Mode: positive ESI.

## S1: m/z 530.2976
mass=120.0808;height=110[C8H10N+] mass=127.0866;height=293[C6H11N2O+] mass=155.0816;height=308[C7H11N2O2+] mass=183.1493;height=37 mass=217.1338;height=34 mass=229.1549;height=999[C11H21N2O3+] mass=274.1551;height=27 mass=284.1392;height=35 mass=302.1496;height=55[C16H20N3O3+] mass=376.2235;height=48[C20H30N3O4+ (C7H10N2O2 lost)]
Call: C27H40N5O6+; most likely C27H39N5O6 as [M+H]+. No structure assigned. Likely class: Polypeptides. Confidence 0.98. tR 2.8 min.
Candidates for C27H39N5O6 [M+H]+, with the chance of each: CCC(C)C(NC(=O)C1CCCN1C(=O)C(Cc1ccccc1)NC(=O)C1CCCN1C(=O)CN)C(=O)O (0.49); CC(C)CC(NC(=O)C1CCCN1C(=O)C(Cc1ccccc1)NC(=O)C1CCCN1C(=O)CN)C(=O)O (0.21); none of these (0.30)

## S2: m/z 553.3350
mass=86.0966;height=82[C5H12N+] mass=98.0601;height=33 mass=126.0550;height=48[C6H8NO2+] mass=155.1180;height=34 mass=195.1129;height=38 mass=200.1395;height=153[C9H18N3O2+] mass=228.1344;height=47[C10H18N3O3+] mass=229.1549;height=621[C11H21N2O3+] mass=325.1869;height=35 mass=326.2075;height=999[C16H28N3O4+]
Call: C26H45N6O7+; most likely C26H44N6O7 as [M+H]+. No structure assigned. Likely class: Polypeptides. Confidence 0.90. tR 2.6 min.
Candidates for C26H44N6O7 [M+H]+, with the chance of each: CCC(C)C(NC(=O)C(N)CC(N)=O)C(=O)N1CCCC1C(=O)N1CCCC1C(=O)NC(CC(C)C)C(=O)O (0.47); none of these (0.53)

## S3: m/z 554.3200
mass=86.0966;height=62[C5H12N+] mass=116.0707;height=59[C5H10NO2+] mass=183.1491;height=127[C10H19N2O+] mass=201.1235;height=130[C9H17N2O3+] mass=211.1441;height=108[C11H19N2O2+] mass=229.1548;height=626[C11H21N2O3+] mass=244.1289;height=67[C10H18N3O4+] mass=326.1718;height=77[C15H24N3O5+] mass=326.2072;height=999[C16H28N3O4+] mass=327.2106;height=138
Call: C26H44N5O8+; most likely C26H43N5O8 as [M+H]+. No structure assigned. Likely class: Polypeptides. Confidence 0.91. tR 2.7 min.
Candidates for C26H43N5O8 [M+H]+, with the chance of each: CCC(C)C(NC(=O)C1CCCN1C(=O)C1CCCN1C(=O)C(NC(=O)C(N)CC(=O)O)C(C)CC)C(=O)O (in silico) (0.08); CCC(C)C(NC(=O)C(N)CC(=O)O)C(=O)N1CCCC1C(=O)N1CCCC1C(=O)NC(CC(C)C)C(=O)O (in silico) (0.03); none of these (0.89)

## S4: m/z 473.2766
mass=86.0965;height=411[C5H12N+] mass=98.0601;height=229[C5H8NO+] mass=120.0808;height=262[C8H10N+] mass=126.0550;height=194[C6H8NO2+] mass=183.1494;height=596[C10H19N2O+] mass=211.1443;height=533[C11H19N2O2+] mass=217.1339;height=291[C13H17N2O+] mass=229.1547;height=232[C11H21N2O3+] mass=263.1388;height=927[C14H19N2O3+] mass=360.1922;height=999[C19H26N3O4+ (C6H11NO lost)]
Call: C25H37N4O5+; most likely C25H36N4O5 as [M+H]+. No structure assigned. Likely class: Polypeptides. Confidence 1.00. tR 2.6 min.
Candidates for C25H36N4O5 [M+H]+, with the chance of each: CCC(C)C(N)C(=O)N1CCCC1C(=O)N1CCCC1C(=O)NC(Cc1ccccc1)C(=O)O (in silico) (0.10); CC(C)CC(N)C(=O)N1CCCC1C(=O)N1CCCC1C(=O)NC(Cc1ccccc1)C(=O)O (in silico) (0.08); none of these (0.82)

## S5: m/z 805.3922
mass=101.0710;height=93[C4H9N2O+] mass=115.0867;height=89[C5H11N2O+] mass=126.0550;height=79[C6H8NO2+] mass=226.1190;height=262[C10H16N3O3+] mass=251.1214;height=132 mass=279.1161;height=73 mass=323.1718;height=87 mass=428.2146;height=172 mass=430.2301;height=101 mass=527.2828;height=999
Call: C37H57N8O10S+; most likely C37H56N8O10S as [M+H]+. No structure assigned. Confidence 0.93. tR 2.6 min.
Candidates for C37H56N8O10S [M+H]+, with the chance of each: CSCCC(N)C(=O)NC(Cc1ccccc1)C(=O)N1CCCC1C(=O)N1CCCC1C(=O)NC(CCC(N)=O)C(=O)NC(CO)C(=O)NC(C(=O)O)C(C)C (in silico) (0.19); none of these (0.81)

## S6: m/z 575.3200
mass=138.0528;height=24[C5H9NNaO2+] mass=222.1221;height=51[C9H17N3NaO2+] mass=235.1046;height=45 mass=268.1267;height=38 mass=348.1904;height=43 mass=365.1805;height=113 mass=445.2059;height=56[C20H30N4NaO6+ (C6H14N2O lost)] mass=462.2328;height=387 mass=558.2906;height=55[C26H41N5NaO7+ (NH3 lost)] mass=575.3172;height=999[C26H44N6NaO7+ precursor]
Call: C26H44N6NaO7+; most likely C26H44N6O7 as [M+Na]+. No structure assigned. Likely class: Polypeptides. Confidence 0.97. tR 2.6 min.
Candidates for C26H44N6O7 [M+Na]+, with the chance of each: CCC(C)C(NC(=O)C(N)CC(N)=O)C(=O)N1CCCC1C(=O)N1CCCC1C(=O)NC(CC(C)C)C(=O)O (0.43); CCC(C)C(NC(=O)C1CCCN1C(=O)C1CCCN1C(=O)C(NC(=O)C(N)CC(N)=O)C(C)CC)C(=O)O (in silico) (0.03); none of these (0.54)

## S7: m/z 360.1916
mass=98.0601;height=99[C5H8NO+] mass=116.0706;height=20 mass=120.0809;height=39 mass=126.0551;height=107[C6H8NO2+] mass=166.0863;height=36 mass=167.1181;height=32 mass=195.1128;height=64[C10H15N2O2+ (C9H11NO2 lost)] mass=217.1339;height=66[C13H17N2O+ (C6H9NO3 lost)] mass=263.1390;height=999[C14H19N2O3+ (C5H7NO lost)] mass=360.1923;height=621[C19H26N3O4+ precursor]
Call: C19H26N3O4+; most likely C19H25N3O4 as [M+H]+. No structure assigned. Likely class: Polypeptides. Confidence 1.00. tR 2.7 min.
Candidates for C19H25N3O4 [M+H]+, with the chance of each: Pro-Pro-Phe, O=C(O)C(Cc1ccccc1)NC(=O)C1CCCN1C(=O)C1CCCN1 (0.56); Pro-Phe-Pro, O=C(NC(Cc1ccccc1)C(=O)N1CCCC1C(=O)O)C1CCCN1 (0.09); none of these (0.35)

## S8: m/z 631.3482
mass=86.0965;height=221[C5H12N+] mass=120.0807;height=154[C8H10N+] mass=127.0867;height=401[C6H11N2O+] mass=155.0816;height=394[C7H11N2O2+] mass=183.1493;height=999[C10H19N2O+] mass=211.1443;height=560[C11H19N2O2+] mass=217.1341;height=125[C13H17N2O+] mass=229.0974;height=304[C13H13N2O2+] mass=284.1387;height=136[C16H18N3O2+] mass=330.2021;height=689[C15H28N3O5+]
Call: C31H47N6O8+; most likely C31H46N6O8 as [M+H]+. No structure assigned. Likely class: Polypeptides. Confidence 0.97. tR 2.6 min.

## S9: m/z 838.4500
mass=155.0817;height=985[C7H11N2O2+] mass=183.1495;height=999[C10H19N2O+] mass=217.1338;height=257[C13H17N2O+] mass=230.1140;height=534 mass=252.1343;height=394[C12H18N3O3+] mass=284.1240;height=294[C12H18N3O5+] mass=337.2234;height=812 mass=365.2191;height=368 mass=594.3246;height=422 mass=838.4467;height=536[C41H60N9O10+ precursor]
Call: C41H60N9O10+; most likely C41H59N9O10 as [M+H]+. No structure assigned. Likely class: Peptidomimetics. Confidence 0.95. tR 2.6 min.
Candidates for C41H59N9O10 [M+H]+, with the chance of each: CCC(C)C(NC(=O)C1CCCN1C(=O)CNC(=O)C1CCCN1C(=O)C(Cc1ccccc1)NC(=O)C1CCCN1)C(=O)N1CCCC1C(=O)NC(CC(N)=O)C(=O)O (0.45); CC(C)CC(NC(=O)C1CCCN1C(=O)CNC(=O)C1CCCN1C(=O)C(Cc1ccccc1)NC(=O)C1CCCN1)C(=O)N1CCCC1C(=O)NC(CC(N)=O)C(=O)O (in silico) (0.04); none of these (0.51)

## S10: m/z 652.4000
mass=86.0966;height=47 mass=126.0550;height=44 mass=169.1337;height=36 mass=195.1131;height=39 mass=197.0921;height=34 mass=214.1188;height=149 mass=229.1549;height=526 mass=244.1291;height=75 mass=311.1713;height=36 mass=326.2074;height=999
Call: Unassigned. tR 2.7 min.

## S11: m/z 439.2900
mass=86.0966;height=349[C5H12N+] mass=98.0601;height=198[C5H8NO+] mass=126.0550;height=168[C6H8NO2+] mass=140.1436;height=54[C9H18N+] mass=183.1494;height=614[C10H19N2O+] mass=211.1443;height=646[C11H19N2O2+] mass=215.1393;height=88[C10H19N2O3+] mass=229.1549;height=935[C11H21N2O3+] mass=326.2074;height=999[C16H28N3O4+ (C6H11NO lost)] mass=439.2921;height=195[C22H39N4O5+ precursor]
Call: C22H39N4O5+; most likely C22H38N4O5 as [M+H]+. No structure assigned. Likely class: Polypeptides. Confidence 1.00. tR 2.7 min.
Candidates for C22H38N4O5 [M+H]+, with the chance of each: CC(C)CC(N)C(=O)N1CCCC1C(=O)N1CCCC1C(=O)NC(CC(C)C)C(=O)O (0.12); CCC(C)C(NC(=O)C1CCCN1C(=O)C1CCCN1C(=O)C(N)CC(C)C)C(=O)O (in silico) (0.07); CCC(C)C(N)C(=O)N1CCCC1C(=O)N1CCCC1C(=O)NC(C(=O)O)C(C)CC (in silico) (0.04); none of these (0.77)

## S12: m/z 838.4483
mass=155.0815;height=816[C7H11N2O2+] mass=183.1492;height=999[C10H19N2O+] mass=217.1341;height=279[C13H17N2O+] mass=230.1135;height=601[C9H16N3O4+] mass=252.1345;height=367[C12H18N3O3+] mass=284.1230;height=168 mass=337.2234;height=829 mass=365.2194;height=345 mass=594.3254;height=446 mass=838.4485;height=470[C41H60N9O10+ precursor]
Call: C41H60N9O10+; most likely C41H59N9O10 as [M+H]+. No structure assigned. Likely class: Peptidomimetics. Confidence 0.95. tR 2.7 min.
Candidates for C41H59N9O10 [M+H]+, with the chance of each: CCC(C)C(NC(=O)C1CCCN1C(=O)CNC(=O)C1CCCN1C(=O)C(Cc1ccccc1)NC(=O)C1CCCN1)C(=O)N1CCCC1C(=O)NC(CC(N)=O)C(=O)O (0.45); CC(C)CC(NC(=O)C1CCCN1C(=O)CNC(=O)C1CCCN1C(=O)C(Cc1ccccc1)NC(=O)C1CCCN1)C(=O)N1CCCC1C(=O)NC(CC(N)=O)C(=O)O (in silico) (0.04); none of these (0.51)

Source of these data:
Source: Bacillus subtilis
Instrument: Q Exactive
Preparation in this study: Cultures in LB at 30 C for 18 h; cells quenched in cold methanol, sonicated, dried, resuspended in 50% methanol with 1% formic acid; C18 Kinetex column, Q-Exactive positive DDA, resolution 17,500.
Medium: LB
Dataset: Bacilus subtilis fungus interaction II
MassIVE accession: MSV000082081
